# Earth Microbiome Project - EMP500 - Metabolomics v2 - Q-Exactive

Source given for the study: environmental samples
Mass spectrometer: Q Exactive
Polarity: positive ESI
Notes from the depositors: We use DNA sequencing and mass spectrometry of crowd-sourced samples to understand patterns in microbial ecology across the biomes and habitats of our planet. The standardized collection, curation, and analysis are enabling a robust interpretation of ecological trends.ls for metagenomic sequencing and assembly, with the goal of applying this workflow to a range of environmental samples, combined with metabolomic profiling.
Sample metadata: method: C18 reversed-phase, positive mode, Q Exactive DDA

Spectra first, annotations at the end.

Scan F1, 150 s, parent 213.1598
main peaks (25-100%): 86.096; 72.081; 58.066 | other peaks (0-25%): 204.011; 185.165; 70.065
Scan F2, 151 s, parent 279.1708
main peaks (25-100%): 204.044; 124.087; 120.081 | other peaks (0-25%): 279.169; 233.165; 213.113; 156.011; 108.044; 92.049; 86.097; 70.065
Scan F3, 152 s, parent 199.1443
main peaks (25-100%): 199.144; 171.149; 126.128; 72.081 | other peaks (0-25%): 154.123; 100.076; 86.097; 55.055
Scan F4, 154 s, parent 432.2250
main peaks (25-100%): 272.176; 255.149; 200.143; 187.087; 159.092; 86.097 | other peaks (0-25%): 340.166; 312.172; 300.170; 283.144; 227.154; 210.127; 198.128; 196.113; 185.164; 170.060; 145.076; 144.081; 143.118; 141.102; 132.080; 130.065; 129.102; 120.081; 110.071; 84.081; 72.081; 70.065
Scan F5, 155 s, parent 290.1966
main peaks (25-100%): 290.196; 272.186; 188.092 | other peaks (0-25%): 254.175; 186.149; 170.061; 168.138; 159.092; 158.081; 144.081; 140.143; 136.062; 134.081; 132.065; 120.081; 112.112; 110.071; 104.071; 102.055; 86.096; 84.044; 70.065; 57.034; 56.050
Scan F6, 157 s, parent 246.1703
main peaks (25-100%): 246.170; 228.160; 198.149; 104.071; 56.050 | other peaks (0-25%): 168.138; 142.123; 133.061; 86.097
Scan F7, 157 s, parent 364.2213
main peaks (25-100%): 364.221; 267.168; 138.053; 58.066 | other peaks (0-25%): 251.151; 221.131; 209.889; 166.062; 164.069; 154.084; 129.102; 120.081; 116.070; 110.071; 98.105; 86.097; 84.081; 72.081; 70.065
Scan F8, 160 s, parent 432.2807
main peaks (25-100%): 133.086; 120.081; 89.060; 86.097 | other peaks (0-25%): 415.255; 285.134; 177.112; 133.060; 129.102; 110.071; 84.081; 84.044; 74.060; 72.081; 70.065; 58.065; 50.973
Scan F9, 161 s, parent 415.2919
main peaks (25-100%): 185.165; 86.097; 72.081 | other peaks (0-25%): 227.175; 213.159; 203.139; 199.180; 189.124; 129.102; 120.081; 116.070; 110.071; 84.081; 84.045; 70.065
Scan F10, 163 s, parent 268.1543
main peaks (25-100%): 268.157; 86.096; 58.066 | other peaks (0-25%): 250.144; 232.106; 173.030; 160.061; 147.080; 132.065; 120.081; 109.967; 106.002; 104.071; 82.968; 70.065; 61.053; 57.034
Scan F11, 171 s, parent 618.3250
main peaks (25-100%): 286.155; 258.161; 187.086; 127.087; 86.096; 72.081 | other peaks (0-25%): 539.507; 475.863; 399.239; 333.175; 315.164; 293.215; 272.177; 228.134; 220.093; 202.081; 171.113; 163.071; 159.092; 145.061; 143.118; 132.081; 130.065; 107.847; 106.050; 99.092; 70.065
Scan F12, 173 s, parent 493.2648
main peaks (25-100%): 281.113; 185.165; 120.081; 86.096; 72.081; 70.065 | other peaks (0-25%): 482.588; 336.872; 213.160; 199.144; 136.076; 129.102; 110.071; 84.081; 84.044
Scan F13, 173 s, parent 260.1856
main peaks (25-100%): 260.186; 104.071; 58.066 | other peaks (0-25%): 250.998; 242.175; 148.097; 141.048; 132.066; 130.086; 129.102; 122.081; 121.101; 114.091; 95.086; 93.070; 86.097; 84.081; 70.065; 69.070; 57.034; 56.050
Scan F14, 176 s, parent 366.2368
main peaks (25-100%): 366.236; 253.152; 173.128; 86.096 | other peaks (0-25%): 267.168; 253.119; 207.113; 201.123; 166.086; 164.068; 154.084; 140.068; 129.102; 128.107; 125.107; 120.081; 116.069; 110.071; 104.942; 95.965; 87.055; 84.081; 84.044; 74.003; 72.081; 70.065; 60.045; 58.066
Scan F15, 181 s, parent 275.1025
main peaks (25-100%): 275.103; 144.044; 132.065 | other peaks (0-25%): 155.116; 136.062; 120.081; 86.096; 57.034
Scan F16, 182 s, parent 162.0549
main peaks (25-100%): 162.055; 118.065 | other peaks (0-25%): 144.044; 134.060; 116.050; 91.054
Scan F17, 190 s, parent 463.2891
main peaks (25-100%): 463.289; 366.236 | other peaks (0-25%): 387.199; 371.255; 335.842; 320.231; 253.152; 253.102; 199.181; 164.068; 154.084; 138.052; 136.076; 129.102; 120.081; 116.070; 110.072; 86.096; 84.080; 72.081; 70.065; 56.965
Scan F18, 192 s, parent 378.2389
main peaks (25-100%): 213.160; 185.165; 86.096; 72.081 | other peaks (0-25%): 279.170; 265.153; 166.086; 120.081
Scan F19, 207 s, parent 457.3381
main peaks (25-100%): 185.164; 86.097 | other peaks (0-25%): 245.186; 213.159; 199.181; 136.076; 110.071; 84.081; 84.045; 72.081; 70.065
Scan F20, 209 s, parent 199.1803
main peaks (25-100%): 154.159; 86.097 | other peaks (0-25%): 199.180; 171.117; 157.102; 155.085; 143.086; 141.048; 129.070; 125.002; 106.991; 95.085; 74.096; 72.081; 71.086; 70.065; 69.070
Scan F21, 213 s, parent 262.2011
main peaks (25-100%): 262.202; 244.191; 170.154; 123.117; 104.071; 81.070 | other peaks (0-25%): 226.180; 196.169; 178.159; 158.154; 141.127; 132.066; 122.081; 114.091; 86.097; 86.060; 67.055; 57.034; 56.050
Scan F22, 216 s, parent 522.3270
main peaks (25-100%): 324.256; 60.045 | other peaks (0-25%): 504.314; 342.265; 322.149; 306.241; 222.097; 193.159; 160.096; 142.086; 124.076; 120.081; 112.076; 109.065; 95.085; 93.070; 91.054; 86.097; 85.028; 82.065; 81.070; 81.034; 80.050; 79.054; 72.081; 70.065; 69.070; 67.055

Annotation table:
F1 (213.1598): The ion is C11H21N2O2+.
Fragment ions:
- m/z 58.066 C3H8N+
- m/z 70.065 C4H8N+
- m/z 72.081 C4H10N+
- m/z 86.096 C5H12N+
- m/z 185.165 C10H21N2O+ loss of CO
F2 (279.1708): Likely formula C15H22N2O3 ([M+H]+, ion C15H23N2O3+).
Fragment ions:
- m/z 70.065 C4H8N+
- m/z 86.097 C5H12N+
- m/z 92.049 C6H6N+
- m/z 108.044 C6H6NO+
- m/z 120.081 C8H10N+
- m/z 279.169 C15H23N2O3+ (precursor)
Candidates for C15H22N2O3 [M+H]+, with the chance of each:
- 0.06 H-Phe-Leu-OH, CC(C)CC(NC(=O)C(N)Cc1ccccc1)C(=O)O
- 0.04 Phenylalanylisoleucine, CCC(C)C(NC(=O)C(N)Cc1ccccc1)C(=O)O
- 0.90 something else
F3 (199.1443): The ion is C10H19N2O2+. Class: Carboxylic acids and derivatives.
Fragment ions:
- m/z 72.081 C4H10N+
- m/z 86.097 C5H12N+
- m/z 100.076 C5H10NO+ loss of C5H9NO
- m/z 126.128 C8H16N+ loss of C2H3NO2
- m/z 154.123 C9H16NO+ loss of CH3NO
- m/z 171.149 C9H19N2O+ loss of CO
- m/z 199.144 C10H19N2O2+ (precursor)
F4 (432.2250): Likely formula C21H29N5O5 ([M+H]+, ion C21H30N5O5+).
Fragment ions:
- m/z 70.065 C4H8N+
- m/z 72.081 C4H10N+
- m/z 84.081 C5H10N+
- m/z 86.097 C5H12N+
- m/z 120.081 C8H10N+
- m/z 129.102 C6H13N2O+
- m/z 130.065 C9H8N+
- m/z 132.080 C9H10N+
- m/z 141.102 C7H13N2O+
- m/z 143.118 C7H15N2O+
- m/z 144.081 C10H10N+
- m/z 159.092 C10H11N2+
- m/z 170.060 C11H8NO+
- m/z 187.087 C11H11N2O+
- m/z 198.128 C14H16N+
- m/z 200.143 C14H18N+
- m/z 210.127 C15H16N+
- m/z 227.154 C15H19N2+
- m/z 255.149 C16H19N2O+
- m/z 272.176 C16H22N3O+
- m/z 283.144 C17H19N2O2+
- m/z 300.170 C17H22N3O2+
F5 (290.1966): Likely formula C14H27NO5 ([M+H]+, ion C14H28NO5+). Estimated probability 0.74.
Fragment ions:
- m/z 70.065 C4H8N+
- m/z 86.096 C5H12N+
- m/z 112.112 C7H14N+
- m/z 120.081 C8H10N+
- m/z 132.065 C5H10NO3+
- m/z 140.143 C9H18N+
- m/z 158.081 C7H12NO3+
- m/z 168.138 C10H18NO+
- m/z 186.149 C10H20NO2+
- m/z 188.092 C8H14NO4+
- m/z 254.175 C14H24NO3+ loss of 2 H2O
- m/z 272.186 C14H26NO4+ loss of H2O
- m/z 290.196 C14H28NO5+ (precursor)
F6 (246.1703): Best ion formula, uncertain: C12H24NO4+. Estimated probability 0.85.
Fragment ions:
- m/z 56.050 C3H6N+
- m/z 86.097 C5H12N+
- m/z 104.071 C4H10NO2+
- m/z 142.123 C8H16NO+
- m/z 198.149 C11H20NO2+ loss of CH4O2
- m/z 228.160 C12H22NO3+ loss of H2O
- m/z 246.170 C12H24NO4+ (precursor)
F7 (364.2213): Likely formula C17H31N3O4 ([M+Na]+, ion C17H31N3NaO4+). Estimated probability 0.94.
Fragment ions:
- m/z 58.066 C3H8N+
- m/z 70.065 C4H8N+
- m/z 72.081 C4H10N+
- m/z 84.081 C5H10N+
- m/z 86.097 C5H12N+
- m/z 110.071 C5H8N3+
- m/z 116.070 C5H10NO2+
- m/z 120.081 C8H10N+
- m/z 129.102 C6H13N2O+
- m/z 138.053 C5H9NNaO2+
- m/z 154.084 C6H13NNaO2+
- m/z 164.069 C7H11NNaO2+
- m/z 267.168 C12H24N2NaO3+ loss of C5H7NO
- m/z 364.221 C17H31N3NaO4+ (precursor)
Candidates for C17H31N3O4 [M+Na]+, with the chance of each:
- 0.06 Ile-Leu-Pro, CCC(C)C(N)C(=O)NC(CC(C)C)C(=O)N1CCCC1C(=O)O
- 0.05 Ile-Ile-Pro, CCC(C)C(N)C(=O)NC(C(=O)N1CCCC1C(=O)O)C(C)CC
- 0.89 something else
F8 (432.2807): The ion is C18H42NO10+. Class: Organooxygen compounds. Estimated probability 1.00.
Fragment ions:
- m/z 89.060 C4H9O2+
- m/z 133.086 C6H13O3+
- m/z 177.112 C8H17O4+
F9 (415.2919): Likely formula C20H38N4O5 ([M+H]+, ion C20H39N4O5+).
Fragment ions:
- m/z 70.065 C4H8N+
- m/z 72.081 C4H10N+
- m/z 84.081 C5H10N+
- m/z 86.097 C5H12N+
- m/z 116.070 C5H10NO2+
- m/z 185.165 C10H21N2O+
- m/z 189.124 C8H17N2O3+
- m/z 199.180 C11H23N2O+
- m/z 203.139 C9H19N2O3+
- m/z 213.159 C11H21N2O2+
- m/z 227.175 C12H23N2O2+
F10 (268.1543): Unassigned.
F11 (618.3250): Likely formula C29H43N7O8 ([M+H]+, ion C29H44N7O8+). Class: Polypeptides. Estimated probability 0.98.
Fragment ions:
- m/z 70.065 C4H8N+
- m/z 72.081 C4H10N+
- m/z 86.096 C5H12N+
- m/z 99.092 C5H11N2+
- m/z 106.050 C3H8NO3+
- m/z 127.087 C6H11N2O+
- m/z 130.065 C9H8N+
- m/z 132.081 C9H10N+
- m/z 145.061 C5H9N2O3+
- m/z 159.092 C10H11N2+
- m/z 163.071 C5H11N2O4+
- m/z 171.113 C8H15N2O2+
- m/z 187.086 C11H11N2O+
- m/z 228.134 C10H18N3O3+
- m/z 258.161 C15H20N3O+
- m/z 272.177 C16H22N3O+
- m/z 286.155 C16H20N3O2+
- m/z 333.175 C11H23N7O5+•
- m/z 399.239 C22H31N4O3+
F12 (493.2648): Likely formula C24H36N4O7 ([M+H]+, ion C24H37N4O7+).
Fragment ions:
- m/z 70.065 C4H8N+
- m/z 72.081 C4H10N+
- m/z 84.044 C4H6NO+
- m/z 84.081 C5H10N+
- m/z 86.096 C5H12N+
- m/z 110.071 C5H8N3+
- m/z 120.081 C8H10N+
- m/z 129.102 C6H13N2O+
- m/z 136.076 C8H10NO+
- m/z 185.165 C10H21N2O+
- m/z 199.144 C10H19N2O2+
- m/z 213.160 C11H21N2O2+
- m/z 281.113 C13H17N2O5+
Candidates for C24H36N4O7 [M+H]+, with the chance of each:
- 0.15 CC(C)CC(NC(=O)C(N)C(C)C)C(=O)NC(CC(=O)O)C(=O)NC(Cc1ccccc1)C(=O)O (in silico)
- 0.85 something else
F13 (260.1856): The ion is C13H26NO4+. Estimated probability 1.00.
Fragment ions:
- m/z 56.050 C3H6N+
- m/z 58.066 C3H8N+
- m/z 69.070 C5H9+
- m/z 70.065 C4H8N+
- m/z 84.081 C5H10N+
- m/z 86.097 C5H12N+
- m/z 93.070 C7H9+
- m/z 95.086 C7H11+
- m/z 104.071 C4H10NO2+
- m/z 121.101 C9H13+
- m/z 122.081 C4H12NO3+
- m/z 132.066 C5H10NO3+
- m/z 148.097 C6H14NO3+
- m/z 242.175 C13H24NO3+ loss of H2O
- m/z 260.186 C13H26NO4+ (precursor)
F14 (366.2368): Likely formula C17H33N3O4 ([M+Na]+, ion C17H33N3NaO4+).
Fragment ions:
- m/z 58.066 C3H8N+
- m/z 60.045 C2H6NO+
- m/z 70.065 C4H8N+
- m/z 72.081 C4H10N+
- m/z 84.044 C4H6NO+
- m/z 84.081 C5H10N+
- m/z 86.096 C5H12N+
- m/z 110.071 C5H8N3+
- m/z 120.081 C8H10N+
- m/z 128.107 C7H14NO+
- m/z 129.102 C6H13N2O+
- m/z 140.068 C5H11NNaO2+
- m/z 154.084 C6H13NNaO2+
- m/z 164.068 C7H11NNaO2+
- m/z 166.086 C9H12NO2+
- m/z 173.128 C8H17N2O2+
- m/z 201.123 C9H17N2O3+
- m/z 253.152 C11H22N2NaO3+
- m/z 267.168 C12H24N2NaO3+ loss of C5H9NO
- m/z 366.236 C17H33N3NaO4+ (precursor)
F15 (275.1025): Best ion formula, uncertain: C14H15N2O4+. Estimated probability 0.55.
Fragment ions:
- m/z 120.081 C8H10N+
- m/z 132.065 C5H10NO3+
- m/z 144.044 C9H6NO+
- m/z 275.103 C14H15N2O4+ (precursor)
F16 (162.0549): C9H7NO2, seen as [M+H]+. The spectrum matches Indole-3-carboxylic acid, O=C(O)c1c[nH]c2ccccc12 (MSI level 2).
Fragment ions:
- m/z 91.054 C7H7+ loss of C2HNO2
- m/z 116.050 C8H6N+ loss of CH2O2
- m/z 118.065 C8H8N+ loss of CO2
- m/z 134.060 C8H8NO+ loss of CO
- m/z 144.044 C9H6NO+ loss of H2O
- m/z 162.055 C9H8NO2+ (precursor)
F17 (463.2891): Likely formula C22H40N4O5 ([M+Na]+, ion C22H40N4NaO5+). Estimated probability 0.98.
Fragment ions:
- m/z 70.065 C4H8N+
- m/z 72.081 C4H10N+
- m/z 84.080 C5H10N+
- m/z 86.096 C5H12N+
- m/z 110.072 C5H8N3+
- m/z 116.070 C5H10NO2+
- m/z 120.081 C8H10N+
- m/z 129.102 C6H13N2O+
- m/z 136.076 C8H10NO+
- m/z 138.052 C5H9NNaO2+
- m/z 154.084 C6H13NNaO2+
- m/z 164.068 C7H11NNaO2+
- m/z 199.181 C11H23N2O+
- m/z 253.152 C11H22N2NaO3+
- m/z 320.231 C16H31N3NaO2+
- m/z 366.236 C17H33N3NaO4+ loss of C5H7NO
- m/z 371.255 C19H35N2O5+ loss of C3H5N2Na
- m/z 463.289 C22H40N4NaO5+ (precursor)
F18 (378.2389): Likely formula C20H31N3O4 ([M+H]+, ion C20H32N3O4+). Class: Polypeptides. Estimated probability 1.00.
Fragment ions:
- m/z 72.081 C4H10N+
- m/z 86.096 C5H12N+
- m/z 120.081 C8H10N+
- m/z 166.086 C9H12NO2+
- m/z 185.165 C10H21N2O+
- m/z 213.160 C11H21N2O2+
Candidates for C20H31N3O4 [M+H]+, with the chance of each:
- 0.44 Ile-Val-Phe, CCC(C)C(N)C(=O)NC(C(=O)NC(Cc1ccccc1)C(=O)O)C(C)C
- 0.04 Leu-Val-Phe, CC(C)CC(N)C(=O)NC(C(=O)NC(Cc1ccccc1)C(=O)O)C(C)C
- 0.03 Val-Ile-Phe, CCC(C)C(NC(=O)C(N)C(C)C)C(=O)NC(Cc1ccccc1)C(=O)O
- 0.49 something else
F19 (457.3381): The ion is C23H45N4O5+.
Fragment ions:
- m/z 70.065 C4H8N+
- m/z 72.081 C4H10N+
- m/z 86.097 C5H12N+
- m/z 185.164 C10H21N2O+
- m/z 199.181 C11H23N2O+
- m/z 213.159 C11H21N2O2+
- m/z 245.186 C12H25N2O3+
F20 (199.1803): The ion is C11H23N2O+. Possibly formed in the source.
Fragment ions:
- m/z 69.070 C5H9+
- m/z 71.086 C5H11+
- m/z 86.097 C5H12N+
- m/z 154.159 C10H20N+ loss of CH3NO
- m/z 199.180 C11H23N2O+ (precursor)
F21 (262.2011): Likely formula C13H27NO4 ([M+H]+, ion C13H28NO4+).
Fragment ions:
- m/z 56.050 C3H6N+
- m/z 57.034 C3H5O+
- m/z 67.055 C5H7+
- m/z 81.070 C6H9+
- m/z 86.060 C4H8NO+
- m/z 86.097 C5H12N+
- m/z 104.071 C4H10NO2+
- m/z 114.091 C6H12NO+
- m/z 122.081 C4H12NO3+
- m/z 123.117 C9H15+
- m/z 141.127 C9H17O+
- m/z 158.154 C9H20NO+
- m/z 170.154 C10H20NO+ loss of C3H8O3
- m/z 196.169 C12H22NO+ loss of CH6O3
- m/z 226.180 C13H24NO2+ loss of 2 H2O
- m/z 244.191 C13H26NO3+ loss of H2O
- m/z 262.202 C13H28NO4+ (precursor)
Candidates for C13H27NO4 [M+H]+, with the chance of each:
- 0.16 N-[1,3-dihydroxy-2-(hydroxymethyl)propan-2-yl]nonanamide, CCCCCCCCC(=O)NC(CO)(CO)CO
- 0.04 CCCCCCCCC(=O)OCC(N)(CO)CO (in silico)
- 0.80 something else
F22 (522.3270): Likely formula C25H47NO10 ([M+H]+, ion C25H48NO10+). Estimated probability 0.87.
Fragment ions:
- m/z 60.045 C2H6NO+
- m/z 67.055 C5H7+
- m/z 69.070 C5H9+
- m/z 70.065 C4H8N+
- m/z 72.081 C4H10N+
- m/z 79.054 C6H7+
- m/z 80.050 C5H6N+
- m/z 81.034 C5H5O+
- m/z 81.070 C6H9+
- m/z 82.065 C5H8N+
- m/z 85.028 C4H5O2+
- m/z 86.097 C5H12N+
- m/z 91.054 C7H7+
- m/z 93.070 C7H9+
- m/z 95.085 C7H11+
- m/z 109.065 C7H9O+
- m/z 112.076 C6H10NO+
- m/z 120.081 C8H10N+
- m/z 124.076 C7H10NO+
- m/z 142.086 C7H12NO2+
- m/z 160.096 C7H14NO3+
- m/z 193.159 C13H21O+
- m/z 222.097 C8H16NO6+
- m/z 322.149 C13H24NO8+
